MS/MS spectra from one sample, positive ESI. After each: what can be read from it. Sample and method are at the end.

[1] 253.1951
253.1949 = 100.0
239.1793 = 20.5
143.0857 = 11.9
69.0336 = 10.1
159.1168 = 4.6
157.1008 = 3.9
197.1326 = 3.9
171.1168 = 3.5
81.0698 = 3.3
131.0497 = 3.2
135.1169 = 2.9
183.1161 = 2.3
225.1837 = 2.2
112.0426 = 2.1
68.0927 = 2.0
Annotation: The ion is C19H25+. Confidence 0.94. Elutes at 5.6 min.
Candidates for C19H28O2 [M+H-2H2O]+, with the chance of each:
  COC1CCC2C3CCC4=CC(=O)CCC4C3CCC12C: 0.13
  Dehydroepiandrosterone, CC12CCC3C(CC=C4CC(O)CCC43C)C1CCC2=O: 0.12
  not listed: 0.75
Peak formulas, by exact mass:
  253.1949 C19H25+ (precursor)
  239.1793 C18H23+ (loss of CH2)
  197.1326 C15H17+ (loss of C4H8)
  183.1161 C14H15+ (loss of C5H10)
  171.1168 C13H15+ (loss of C6H10)
  159.1168 C12H15+ (loss of C7H10)
  157.1008 C12H13+ (loss of C7H12)
  143.0857 C11H11+ (loss of C8H14)
  135.1169 C10H15+ (loss of C9H10)
  81.0698 C6H9+ (loss of C13H16)

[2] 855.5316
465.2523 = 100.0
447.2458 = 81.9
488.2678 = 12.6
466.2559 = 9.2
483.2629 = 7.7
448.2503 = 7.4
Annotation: Unassigned. Elutes at 5.6 min.

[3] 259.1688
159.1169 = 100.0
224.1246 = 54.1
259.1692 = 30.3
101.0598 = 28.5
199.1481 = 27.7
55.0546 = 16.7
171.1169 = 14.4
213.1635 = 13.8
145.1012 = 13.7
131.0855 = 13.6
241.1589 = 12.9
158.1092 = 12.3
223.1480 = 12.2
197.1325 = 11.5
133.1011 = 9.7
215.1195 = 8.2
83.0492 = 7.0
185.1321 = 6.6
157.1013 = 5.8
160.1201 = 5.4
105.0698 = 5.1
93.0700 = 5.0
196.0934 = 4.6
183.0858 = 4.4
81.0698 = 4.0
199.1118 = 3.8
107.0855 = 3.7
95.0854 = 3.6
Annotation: The ion is C17H23O2+. Confidence 0.99. Elutes at 5.7 min.
Peak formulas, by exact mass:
  259.1692 C17H23O2+ (precursor)
  241.1589 C17H21O+ (loss of H2O)
  223.1480 C17H19+ (loss of 2 H2O)
  213.1635 C16H21+ (loss of CH2O2)
  199.1481 C15H19+ (loss of C2H4O2)
  197.1325 C15H17+ (loss of C2H6O2)
  185.1321 C14H17+ (loss of C3H6O2)
  171.1169 C13H15+ (loss of C4H8O2)
  159.1169 C12H15+ (loss of C5H8O2)
  158.1092 C12H14+•
  157.1013 C12H13+ (loss of C5H10O2)
  145.1012 C11H13+ (loss of C6H10O2)
  133.1011 C10H13+ (loss of C7H10O2)
  131.0855 C10H11+ (loss of C7H12O2)
  105.0698 C8H9+ (loss of C9H14O2)
  101.0598 C5H9O2+ (loss of C12H14)
  93.0700 C7H9+ (loss of C10H14O2)
  83.0492 C5H7O+ (loss of C12H16O)
  81.0698 C6H9+ (loss of C11H14O2)
  55.0546 C4H7+

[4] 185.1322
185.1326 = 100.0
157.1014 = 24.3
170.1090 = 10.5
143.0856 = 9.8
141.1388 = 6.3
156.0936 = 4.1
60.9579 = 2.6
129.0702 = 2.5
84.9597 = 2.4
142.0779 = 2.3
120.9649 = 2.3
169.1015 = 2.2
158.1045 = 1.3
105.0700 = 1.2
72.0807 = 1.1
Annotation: The ion is C14H17+. Confidence 0.93. Elutes at 5.7 min.
Peak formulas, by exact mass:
  185.1326 C14H17+ (precursor)
  170.1090 C13H14+•
  169.1015 C13H13+ (loss of CH4)
  157.1014 C12H13+ (loss of C2H4)
  156.0936 C12H12+•
  143.0856 C11H11+ (loss of C3H6)
  129.0702 C10H9+ (loss of C4H8)
  105.0700 C8H9+ (loss of C6H8)

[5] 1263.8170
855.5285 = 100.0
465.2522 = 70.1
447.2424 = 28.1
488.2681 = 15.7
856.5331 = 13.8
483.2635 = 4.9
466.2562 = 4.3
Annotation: No confident match or formula. Elutes at 5.7 min.

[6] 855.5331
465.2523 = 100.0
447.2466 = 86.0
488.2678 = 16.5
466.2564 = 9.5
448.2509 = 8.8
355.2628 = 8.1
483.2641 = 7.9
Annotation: No confident match or formula. Elutes at 5.7 min.

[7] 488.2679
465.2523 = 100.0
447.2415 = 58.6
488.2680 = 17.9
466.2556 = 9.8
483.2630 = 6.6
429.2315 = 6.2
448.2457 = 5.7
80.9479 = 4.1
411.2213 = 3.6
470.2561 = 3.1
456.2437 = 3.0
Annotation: Not annotated. Elutes at 5.7 min.

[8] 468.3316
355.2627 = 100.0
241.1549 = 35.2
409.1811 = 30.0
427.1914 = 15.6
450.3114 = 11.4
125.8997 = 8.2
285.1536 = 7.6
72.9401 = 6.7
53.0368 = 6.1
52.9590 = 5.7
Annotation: No confident match or formula. Elutes at 5.7 min.

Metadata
Source given for the study: Mammalia
Acquired on: Q Exactive
Preparation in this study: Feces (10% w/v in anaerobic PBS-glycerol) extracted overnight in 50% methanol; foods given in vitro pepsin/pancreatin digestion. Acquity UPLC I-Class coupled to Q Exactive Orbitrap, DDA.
Extract: 50% methanol
Method: LC-MS/MS, Q Exactive, DDA
Material: in vitro digested food
Dataset: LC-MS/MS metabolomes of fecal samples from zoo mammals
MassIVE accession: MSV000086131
